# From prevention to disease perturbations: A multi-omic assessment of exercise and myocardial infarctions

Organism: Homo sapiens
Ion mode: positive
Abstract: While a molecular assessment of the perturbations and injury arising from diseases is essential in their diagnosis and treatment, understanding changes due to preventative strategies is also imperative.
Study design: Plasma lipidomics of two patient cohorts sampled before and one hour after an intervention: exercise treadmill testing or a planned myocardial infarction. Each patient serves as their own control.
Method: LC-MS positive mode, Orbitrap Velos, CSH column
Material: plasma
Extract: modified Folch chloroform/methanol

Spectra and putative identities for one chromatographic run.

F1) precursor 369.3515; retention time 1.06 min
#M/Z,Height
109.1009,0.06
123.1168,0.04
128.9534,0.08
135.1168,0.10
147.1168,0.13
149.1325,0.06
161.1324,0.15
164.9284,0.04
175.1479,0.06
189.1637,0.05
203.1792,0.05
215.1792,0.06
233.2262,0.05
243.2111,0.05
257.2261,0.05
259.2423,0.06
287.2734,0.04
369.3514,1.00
Fragment formulas: 161.1324 C12H17+, 147.1168 C11H15+, 135.1168 C10H15+. Composition C27H45+; not identified further. Likely class: Steroids and steroid derivatives.

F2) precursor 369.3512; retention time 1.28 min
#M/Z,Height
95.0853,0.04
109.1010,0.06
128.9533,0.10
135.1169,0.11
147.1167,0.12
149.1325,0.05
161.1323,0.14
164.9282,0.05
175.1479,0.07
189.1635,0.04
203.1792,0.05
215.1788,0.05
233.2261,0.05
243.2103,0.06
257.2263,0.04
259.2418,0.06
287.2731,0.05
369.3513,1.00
Fragments: 175.1479 C13H19+, 161.1323 C12H17+, 147.1167 C11H15+, 135.1169 C10H15+. Composition C27H45+; not identified further. Likely class: Steroids and steroid derivatives.

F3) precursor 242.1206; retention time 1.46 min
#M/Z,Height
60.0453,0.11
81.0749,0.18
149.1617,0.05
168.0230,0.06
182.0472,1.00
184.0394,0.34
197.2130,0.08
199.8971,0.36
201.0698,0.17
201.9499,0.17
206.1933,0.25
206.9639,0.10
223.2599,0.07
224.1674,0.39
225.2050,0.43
Unknown.

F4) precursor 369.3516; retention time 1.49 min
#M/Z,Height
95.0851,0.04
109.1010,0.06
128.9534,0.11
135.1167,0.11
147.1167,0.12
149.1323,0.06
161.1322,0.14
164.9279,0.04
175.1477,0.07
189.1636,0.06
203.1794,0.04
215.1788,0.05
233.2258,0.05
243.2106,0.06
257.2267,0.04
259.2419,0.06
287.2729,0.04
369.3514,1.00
Composition C27H45+; not identified further. Likely class: Steroids and steroid derivatives.

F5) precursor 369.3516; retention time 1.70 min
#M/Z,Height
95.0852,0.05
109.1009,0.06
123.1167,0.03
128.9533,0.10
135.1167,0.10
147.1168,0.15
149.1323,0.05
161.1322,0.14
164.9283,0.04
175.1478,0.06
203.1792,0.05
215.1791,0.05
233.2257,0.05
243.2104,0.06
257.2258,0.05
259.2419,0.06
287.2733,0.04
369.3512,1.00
Fragment formulas: 259.2419 C19H31+, 175.1478 C13H19+, 161.1322 C12H17+, 147.1168 C11H15+, 135.1167 C10H15+, 109.1009 C8H13+. Composition C27H45+; not identified further. Likely class: Steroids and steroid derivatives.

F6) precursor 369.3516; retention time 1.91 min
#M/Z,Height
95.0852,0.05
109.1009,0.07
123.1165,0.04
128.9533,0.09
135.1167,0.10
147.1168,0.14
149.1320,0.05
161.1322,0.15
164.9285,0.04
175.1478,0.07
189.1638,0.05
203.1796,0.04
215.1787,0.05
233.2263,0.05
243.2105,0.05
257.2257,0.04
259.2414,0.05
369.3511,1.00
Peaks explained: 161.1322 C12H17+, 147.1168 C11H15+. Composition C27H45+; not identified further. Likely class: Steroids and steroid derivatives.

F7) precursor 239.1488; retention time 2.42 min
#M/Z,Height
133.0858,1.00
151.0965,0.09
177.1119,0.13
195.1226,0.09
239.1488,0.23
Fragment formulas: 195.1226 C8H19O5+, 177.1119 C8H17O4+, 151.0965 C6H15O4+, 133.0858 C6H13O3+. pentaethylene glycol, OCCOCCOCCOCCOCCO; C10H22O6, [M+H]+. No standard was run. Likely class: Organooxygen compounds.
Candidates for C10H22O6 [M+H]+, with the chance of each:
- pentaethylene glycol, OCCOCCOCCOCCOCCO: 0.93
- something else: 0.07

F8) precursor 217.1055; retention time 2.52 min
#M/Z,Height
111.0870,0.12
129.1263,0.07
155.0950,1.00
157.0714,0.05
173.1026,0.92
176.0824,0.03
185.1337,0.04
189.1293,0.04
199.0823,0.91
No confident match or formula.

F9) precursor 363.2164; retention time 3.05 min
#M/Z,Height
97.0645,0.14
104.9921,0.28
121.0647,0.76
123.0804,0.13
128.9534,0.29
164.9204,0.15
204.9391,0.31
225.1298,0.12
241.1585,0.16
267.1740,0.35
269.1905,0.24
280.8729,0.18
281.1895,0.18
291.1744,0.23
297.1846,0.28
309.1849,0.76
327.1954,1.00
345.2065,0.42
Assigned ions: 327.1954 C21H27O3+, 121.0647 C8H9O+. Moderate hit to Hydrocortisone, CC12CCC(=O)C=C1CCC1C2C(O)CC2(C)C1CCC2(O)C(=O)CO; C21H30O5 as [M+H]+. The formula is firmer than the structure.

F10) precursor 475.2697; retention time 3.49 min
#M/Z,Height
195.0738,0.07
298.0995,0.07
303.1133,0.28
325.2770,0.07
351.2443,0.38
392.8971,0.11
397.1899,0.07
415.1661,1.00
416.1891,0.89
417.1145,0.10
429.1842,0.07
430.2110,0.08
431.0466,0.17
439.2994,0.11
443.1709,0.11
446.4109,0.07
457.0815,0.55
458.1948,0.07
No annotation.

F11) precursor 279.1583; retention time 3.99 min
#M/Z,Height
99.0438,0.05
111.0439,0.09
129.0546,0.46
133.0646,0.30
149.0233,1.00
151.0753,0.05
Peaks explained: 151.0753 C9H11O2+, 149.0233 C8H5O3+, 133.0646 C9H9O+, 129.0546 C6H9O3+, 111.0439 C6H7O2+, 99.0438 C5H7O2+. Likely formula C16H22O4 ([M+H]+, ion C16H23O4+).
Candidates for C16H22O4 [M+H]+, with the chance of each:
- Dibutyl phthalate, CCCCOC(=O)c1ccccc1C(=O)OCCCC: 0.50
- Diisobutyl phthalate, CC(C)COC(=O)c1ccccc1C(=O)OCC(C)C: 0.06
- something else: 0.44

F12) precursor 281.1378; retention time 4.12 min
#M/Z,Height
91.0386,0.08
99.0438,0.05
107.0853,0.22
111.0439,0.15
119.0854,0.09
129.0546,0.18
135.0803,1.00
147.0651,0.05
Assigned ions: 135.0803 C9H11O+, 129.0546 C6H9O3+, 119.0854 C9H11+, 111.0439 C6H7O2+, 107.0853 C8H11+, 91.0386 C3H7O3+. Composition C15H21O5+; not identified further.
Candidates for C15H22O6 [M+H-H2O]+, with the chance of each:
- Cc1ccc(C2OC(CO)C(O)C(C(O)CO)O2)cc1C: 0.10
- Cc1ccc(C2OCC(O)C(C(O)C(O)CO)O2)cc1C: 0.05
- something else: 0.85

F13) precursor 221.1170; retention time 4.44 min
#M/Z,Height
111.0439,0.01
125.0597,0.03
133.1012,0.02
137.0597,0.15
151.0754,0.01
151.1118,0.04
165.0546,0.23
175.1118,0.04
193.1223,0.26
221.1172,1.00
Main product ions: 193.1223 C12H17O2+, 175.1118 C12H15O+, 165.0546 C9H9O3+, 151.1118 C10H15O+, 137.0597 C8H9O2+, 125.0597 C7H9O2+. Composition C13H17O3+; not identified further.

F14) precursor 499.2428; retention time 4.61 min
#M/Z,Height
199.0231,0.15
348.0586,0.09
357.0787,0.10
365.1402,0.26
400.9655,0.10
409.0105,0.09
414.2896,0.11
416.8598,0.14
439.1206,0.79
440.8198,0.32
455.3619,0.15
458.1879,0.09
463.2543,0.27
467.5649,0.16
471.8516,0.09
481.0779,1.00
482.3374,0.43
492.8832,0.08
Unknown.

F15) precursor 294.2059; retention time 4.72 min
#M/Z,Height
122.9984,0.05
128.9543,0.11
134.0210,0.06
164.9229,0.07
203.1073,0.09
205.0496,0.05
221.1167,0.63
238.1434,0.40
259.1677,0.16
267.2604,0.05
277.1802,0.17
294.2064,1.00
Main product ions: 277.1802 C17H25O3+, 238.1434 C13H20NO3+, 221.1167 C13H17O3+. Composition C17H28NO3+; not identified further.
Candidates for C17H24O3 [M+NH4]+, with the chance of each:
- 3,5-Di-tert-butyl-4-hydroxycinnamic acid, (E)-, CC(C)(C)c1cc(C=CC(=O)O)cc(C(C)(C)C)c1O: 0.17
- something else: 0.83

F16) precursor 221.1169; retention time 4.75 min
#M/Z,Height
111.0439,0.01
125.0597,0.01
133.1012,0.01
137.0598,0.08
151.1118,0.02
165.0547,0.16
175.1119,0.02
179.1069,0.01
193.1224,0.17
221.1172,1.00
Composition C13H17O3+; not identified further.

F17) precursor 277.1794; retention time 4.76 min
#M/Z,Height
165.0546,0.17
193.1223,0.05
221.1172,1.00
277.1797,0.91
Fragment formulas: 221.1172 C13H17O3+, 165.0546 C9H9O3+. Composition C17H25O3+; not identified further.

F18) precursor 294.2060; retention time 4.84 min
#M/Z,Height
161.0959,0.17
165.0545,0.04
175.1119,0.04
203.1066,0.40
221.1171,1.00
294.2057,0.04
Composition C17H28NO3+; not identified further. Likely class: Benzene and substituted derivatives.

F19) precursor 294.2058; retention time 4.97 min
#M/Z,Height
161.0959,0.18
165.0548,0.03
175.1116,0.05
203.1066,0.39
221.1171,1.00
Assigned ions: 221.1171 C13H17O3+, 175.1116 C12H15O+, 161.0959 C11H13O+. Composition C17H28NO3+; not identified further. Likely class: Benzene and substituted derivatives.

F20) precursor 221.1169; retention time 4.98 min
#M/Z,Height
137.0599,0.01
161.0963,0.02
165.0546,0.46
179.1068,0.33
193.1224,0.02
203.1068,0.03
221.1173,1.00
Fragments: 203.1068 C13H15O2+, 179.1068 C11H15O2+, 165.0546 C9H9O3+. Composition C13H17O3+; not identified further.

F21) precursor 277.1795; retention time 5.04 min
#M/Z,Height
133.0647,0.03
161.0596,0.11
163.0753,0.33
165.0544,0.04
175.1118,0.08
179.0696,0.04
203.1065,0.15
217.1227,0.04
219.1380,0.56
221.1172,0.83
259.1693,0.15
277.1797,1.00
Peaks explained: 259.1693 C17H23O2+, 221.1172 C13H17O3+, 219.1380 C14H19O2+, 163.0753 C10H11O2+. Composition C17H25O3+; not identified further.

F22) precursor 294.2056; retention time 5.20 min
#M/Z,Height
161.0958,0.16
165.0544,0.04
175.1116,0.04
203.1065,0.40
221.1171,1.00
Peaks explained: 221.1171 C13H17O3+, 161.0958 C11H13O+. Composition C17H28NO3+; not identified further. Likely class: Benzene and substituted derivatives.

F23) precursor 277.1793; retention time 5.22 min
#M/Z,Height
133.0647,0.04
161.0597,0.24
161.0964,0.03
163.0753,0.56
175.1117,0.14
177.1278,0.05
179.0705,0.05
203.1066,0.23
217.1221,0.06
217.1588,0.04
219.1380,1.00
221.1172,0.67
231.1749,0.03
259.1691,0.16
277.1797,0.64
Main product ions: 221.1172 C13H17O3+, 219.1380 C14H19O2+. Composition C17H25O3+; not identified further.

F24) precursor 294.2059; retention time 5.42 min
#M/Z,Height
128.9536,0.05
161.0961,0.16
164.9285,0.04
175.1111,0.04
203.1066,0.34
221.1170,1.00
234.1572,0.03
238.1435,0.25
Composition C17H28NO3+; not identified further. This ion alone may not settle the call.

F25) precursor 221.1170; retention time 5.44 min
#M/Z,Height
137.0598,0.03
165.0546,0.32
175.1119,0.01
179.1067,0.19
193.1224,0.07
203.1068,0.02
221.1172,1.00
Assigned ions: 193.1224 C12H17O2+, 179.1067 C11H15O2+, 165.0546 C9H9O3+. Composition C13H17O3+; not identified further.

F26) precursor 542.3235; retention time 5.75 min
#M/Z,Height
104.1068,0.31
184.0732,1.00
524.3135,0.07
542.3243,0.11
Fragment formulas: 184.0732 C5H15NO4P+, 104.1068 C5H14NO+. lysophosphatidylcholine; LPC 20:5; C28H48NO7P; [M+H]+.

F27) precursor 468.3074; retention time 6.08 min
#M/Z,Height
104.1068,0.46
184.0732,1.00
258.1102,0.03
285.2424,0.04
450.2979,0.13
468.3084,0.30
Fragments: 450.2979 C22H45NO6P+, 184.0732 C5H15NO4P+, 104.1068 C5H14NO+. Fragments are those of a lysophosphatidylcholine. Mass fits LPC 14:0, C22H46NO7P, as [M+H]+.

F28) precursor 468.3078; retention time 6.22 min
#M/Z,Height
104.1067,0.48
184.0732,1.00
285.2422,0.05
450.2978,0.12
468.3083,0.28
Assigned ions: 450.2978 C22H45NO6P+, 285.2422 C17H33O3+, 184.0732 C5H15NO4P+, 104.1067 C5H14NO+. Fragments are those of a lysophosphatidylcholine. Mass fits LPC 14:0, C22H46NO7P, as [M+H]+.

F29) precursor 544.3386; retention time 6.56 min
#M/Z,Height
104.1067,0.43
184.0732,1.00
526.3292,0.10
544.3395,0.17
Main product ions: 526.3292 C28H49NO6P+, 184.0732 C5H15NO4P+, 104.1067 C5H14NO+. LPC 20:4, C28H50NO7P, [M+H]+; lysophosphatidylcholine by its class-specific fragments.
